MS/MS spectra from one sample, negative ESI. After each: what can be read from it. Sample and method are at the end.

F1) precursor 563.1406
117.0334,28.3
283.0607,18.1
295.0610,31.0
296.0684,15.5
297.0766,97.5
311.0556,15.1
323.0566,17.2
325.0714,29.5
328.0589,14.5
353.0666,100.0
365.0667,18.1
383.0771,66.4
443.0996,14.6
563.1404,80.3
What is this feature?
[M-H]- of C26H28O14: O=c1cc(-c2ccc(O)cc2)oc2c(C3OC(CO)C(O)C(O)C3O)c(O)c(C3OC(CO)C(O)C3O)c(O)c12, or an isomer much like it. (p = 0.99). Energy setting: 27.5.
Structure candidates for C26H28O14 [M-H]-, most likely first: Schaftoside, O=c1cc(-c2ccc(O)cc2)oc2c(C3OCC(O)C(O)C3O)c(O)c(C3OC(CO)C(O)C(O)C3O)c(O)c12 (14%); Isoschaftoside, O=c1cc(-c2ccc(O)cc2)oc2c(C3OC(CO)C(O)C(O)C3O)c(O)c(C3OCC(O)C(O)C3O)c(O)c12 (11%); Apigenin 6-C-glucoside 8-C-arabinoside, O=c1cc(-c2ccc(O)cc2)oc2c(C3OC(CO)C(O)C3O)c(O)c(C3OC(CO)C(O)C(O)C3O)c(O)c12 (5%); O=c1cc(-c2ccc(O)cc2)oc2c(C3OC(CO)C(O)C(O)C3O)c(O)c(C3OC(CO)C(O)C3O)c(O)c12 (3%); none of these (67%)

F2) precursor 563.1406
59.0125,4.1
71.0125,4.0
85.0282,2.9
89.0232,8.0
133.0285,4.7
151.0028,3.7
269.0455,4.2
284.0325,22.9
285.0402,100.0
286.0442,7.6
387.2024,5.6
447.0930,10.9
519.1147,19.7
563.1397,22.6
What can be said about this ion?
Ion C26H27O14-, likely [M-H]- of C26H28O14; structure open. (p = 0.99). Energy setting: 27.5.

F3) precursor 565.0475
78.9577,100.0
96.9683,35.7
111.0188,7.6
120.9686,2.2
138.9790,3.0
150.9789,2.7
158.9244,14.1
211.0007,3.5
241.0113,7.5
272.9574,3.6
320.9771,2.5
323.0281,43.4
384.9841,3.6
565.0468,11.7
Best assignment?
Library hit: Uridine diphosphate glucose; C15H24N2O17P2; [M-H]-; O=c1ccn(C2OC(COP(=O)(O)OP(=O)(O)OC3OC(CO)C(O)C(O)C3O)C(O)C2O)c(=O)[nH]1. Regioisomers cannot be ruled out by MS2. Class: Nucleosides, nucleotides, and analogues / Pyrimidine nucleotides. Energy setting: 27.5.

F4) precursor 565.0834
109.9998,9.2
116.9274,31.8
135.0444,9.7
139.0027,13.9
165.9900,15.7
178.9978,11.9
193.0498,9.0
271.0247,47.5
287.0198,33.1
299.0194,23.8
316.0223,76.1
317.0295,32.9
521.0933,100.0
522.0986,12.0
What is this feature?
Ion C24H21O16-, likely [M-H]- of C24H22O16; structure open. Likely class: Flavonoids. (p = 0.98). Energy setting: 27.5.
Structure candidates for C24H22O16 [M-H]-, most likely first: O=C(O)CC(=O)OCC1OC(Oc2c(-c3ccc(O)c(O)c3)oc3c(O)c(O)cc(O)c3c2=O)C(O)C(O)C1O (in silico) (5%); O=C(O)CC(=O)OCC1OC(Oc2c(-c3ccc(O)c(O)c3)oc3cc(O)c(O)c(O)c3c2=O)C(O)C(O)C1O (in silico) (5%); none of these (90%)

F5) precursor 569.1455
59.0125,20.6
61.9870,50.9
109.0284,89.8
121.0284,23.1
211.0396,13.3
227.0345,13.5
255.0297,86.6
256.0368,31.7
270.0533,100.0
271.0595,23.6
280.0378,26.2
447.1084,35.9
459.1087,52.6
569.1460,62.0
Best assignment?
The ion is C32H25O10-. (p = 1.00). Energy setting: 27.5.

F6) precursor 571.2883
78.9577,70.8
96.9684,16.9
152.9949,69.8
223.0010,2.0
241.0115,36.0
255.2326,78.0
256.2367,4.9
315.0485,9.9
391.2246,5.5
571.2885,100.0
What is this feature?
Level 3: LPI 16:0 | C25H49O12P | [M-H]-. Energy setting: 27.5.

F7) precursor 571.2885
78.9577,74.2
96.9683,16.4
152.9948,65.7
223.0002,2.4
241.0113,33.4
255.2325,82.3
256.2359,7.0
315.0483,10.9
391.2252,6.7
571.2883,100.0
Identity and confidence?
Lipid: LPI 16:0 (C25H49O12P, [M-H]-). Energy setting: 27.5.

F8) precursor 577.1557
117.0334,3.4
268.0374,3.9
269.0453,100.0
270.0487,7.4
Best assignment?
[M-H]- of Rhoifolin (C27H30O14); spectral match. CC1OC(OC2C(Oc3cc(O)c4c(=O)cc(-c5ccc(O)cc5)oc4c3)OC(CO)C(O)C2O)C(O)C(O)C1O The spectrum does not separate it from CC1OC(OC2OC(COc3cc(O)c4c(=O)cc(-c5ccc(O)cc5)oc4c3)C(O)C(O)C2O)C(O)C(O)C1O. Compound class: Phenylpropanoids and polyketides > Flavonoids. Energy setting: 27.5.

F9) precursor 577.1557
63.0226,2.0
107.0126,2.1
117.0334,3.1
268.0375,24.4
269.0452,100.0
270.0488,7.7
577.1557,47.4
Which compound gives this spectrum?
Level 2: Rhoifolin | C27H30O14 | [M-H]- | CC1OC(OC2C(Oc3cc(O)c4c(=O)cc(-c5ccc(O)cc5)oc4c3)OC(CO)C(O)C2O)C(O)C(O)C1O The isomer CC1OC(Oc2ccc(-c3cc(=O)c4c(O)cc(OC5OC(CO)C(O)C(O)C5O)cc4o3)cc2)C(O)C(O)C1O fits about as well. Class: Phenylpropanoids and polyketides > Flavonoids. Energy setting: 27.5.

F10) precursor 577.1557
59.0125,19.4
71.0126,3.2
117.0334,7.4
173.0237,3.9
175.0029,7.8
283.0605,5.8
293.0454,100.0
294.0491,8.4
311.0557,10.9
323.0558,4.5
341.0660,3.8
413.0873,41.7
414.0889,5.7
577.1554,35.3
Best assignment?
[M-H]- of C27H30O14: Vitexin-2''-O-rhamnoside, CC1OC(OC2C(c3c(O)cc(O)c4c(=O)cc(-c5ccc(O)cc5)oc34)OC(CO)C(O)C2O)C(O)C(O)C1O, or an isomer much like it. (p = 1.00). Energy setting: 27.5.
Structure candidates for C27H30O14 [M-H]-, most likely first: Vitexin-2''-O-rhamnoside, CC1OC(OC2C(c3c(O)cc(O)c4c(=O)cc(-c5ccc(O)cc5)oc34)OC(CO)C(O)C2O)C(O)C(O)C1O (49%); CC1OC(Oc2ccccc2-c2cc(=O)c3c(O)cc(O)c(C4OC(CO)C(O)C(O)C4O)c3o2)C(O)C(O)C1O (3%); none of these (48%)

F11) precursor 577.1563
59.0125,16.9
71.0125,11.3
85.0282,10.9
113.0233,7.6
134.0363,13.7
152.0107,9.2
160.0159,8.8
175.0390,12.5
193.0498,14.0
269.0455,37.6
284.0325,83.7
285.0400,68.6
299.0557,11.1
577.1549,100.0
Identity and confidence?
Ion C27H29O14-, likely [M-H]- of C27H30O14; structure open. Likely class: Flavonoids. (p = 0.90). Energy setting: 27.5.

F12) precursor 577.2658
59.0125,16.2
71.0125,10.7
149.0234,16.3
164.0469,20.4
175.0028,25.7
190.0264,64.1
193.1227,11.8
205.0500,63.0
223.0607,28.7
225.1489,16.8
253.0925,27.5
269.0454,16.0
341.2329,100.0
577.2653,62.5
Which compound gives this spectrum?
The ion is C30H41O11-. (p = 0.95). Energy setting: 27.5.

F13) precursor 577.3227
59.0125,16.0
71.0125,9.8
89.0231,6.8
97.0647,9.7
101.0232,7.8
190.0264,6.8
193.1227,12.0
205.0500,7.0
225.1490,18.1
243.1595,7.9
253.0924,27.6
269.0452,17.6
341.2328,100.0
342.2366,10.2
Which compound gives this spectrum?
The ion is C28H49O12-. (p = 0.95). Energy setting: 27.5.

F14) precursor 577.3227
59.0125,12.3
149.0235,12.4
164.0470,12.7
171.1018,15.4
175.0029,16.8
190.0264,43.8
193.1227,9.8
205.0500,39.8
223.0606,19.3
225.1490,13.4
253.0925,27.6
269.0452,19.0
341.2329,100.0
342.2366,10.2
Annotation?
The ion is C28H49O12-. (p = 0.95). Energy setting: 27.5.

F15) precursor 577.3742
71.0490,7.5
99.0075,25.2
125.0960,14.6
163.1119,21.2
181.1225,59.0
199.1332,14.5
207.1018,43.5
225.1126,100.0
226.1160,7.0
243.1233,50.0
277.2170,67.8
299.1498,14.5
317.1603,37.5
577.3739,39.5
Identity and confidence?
The ion is C33H53O8-. Likely class: Fatty Acyls. (p = 0.95). Energy setting: 27.5.

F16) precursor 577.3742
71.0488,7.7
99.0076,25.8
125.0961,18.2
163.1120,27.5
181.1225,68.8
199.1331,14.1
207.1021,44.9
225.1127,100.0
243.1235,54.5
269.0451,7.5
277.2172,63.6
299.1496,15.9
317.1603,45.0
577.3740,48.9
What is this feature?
The ion is C33H53O8-. Likely class: Fatty Acyls. (p = 0.95). Energy setting: 27.5.

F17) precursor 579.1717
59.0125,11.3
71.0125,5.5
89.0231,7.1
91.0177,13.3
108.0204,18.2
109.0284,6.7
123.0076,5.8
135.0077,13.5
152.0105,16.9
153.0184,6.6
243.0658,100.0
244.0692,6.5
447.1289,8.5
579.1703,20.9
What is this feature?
Ion C27H31O14-, likely [M-H]- of C27H32O14; structure open. (p = 0.96). Energy setting: 27.5.

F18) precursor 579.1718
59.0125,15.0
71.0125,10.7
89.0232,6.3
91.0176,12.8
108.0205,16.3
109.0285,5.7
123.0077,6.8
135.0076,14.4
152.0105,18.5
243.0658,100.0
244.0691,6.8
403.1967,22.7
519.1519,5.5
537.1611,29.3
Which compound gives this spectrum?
Ion C27H31O14-, likely [M-H]- of C27H32O14; structure open. (p = 0.94). Energy setting: 27.5.

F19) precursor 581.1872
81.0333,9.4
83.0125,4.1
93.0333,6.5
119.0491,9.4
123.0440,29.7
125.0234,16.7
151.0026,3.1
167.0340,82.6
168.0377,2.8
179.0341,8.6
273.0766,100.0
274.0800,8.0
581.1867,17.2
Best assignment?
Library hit: naringin dihydrochalcone; C27H34O14; [M-H]-; CC1OC(OC2C(Oc3cc(O)c(C(=O)CCc4ccc(O)cc4)c(O)c3)OC(CO)C(O)C2O)C(O)C(O)C1O. Isomers are not excluded. Class: Flavonoids. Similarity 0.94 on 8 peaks. Energy setting: 27.5.

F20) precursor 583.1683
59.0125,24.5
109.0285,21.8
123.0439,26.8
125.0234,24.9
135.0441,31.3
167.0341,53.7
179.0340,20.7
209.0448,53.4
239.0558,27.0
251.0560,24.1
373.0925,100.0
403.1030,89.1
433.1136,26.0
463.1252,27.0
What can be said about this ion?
Ion C26H31O15-, likely [M-H]- of C26H32O15; structure open. (p = 0.99). Energy setting: 27.5.

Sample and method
Source given for the study: Wisteria sinensis
Instrument: Q Exactive
Data set: Reference metabolome of Wisteria sinensis, several tissues, redundant spectra removed
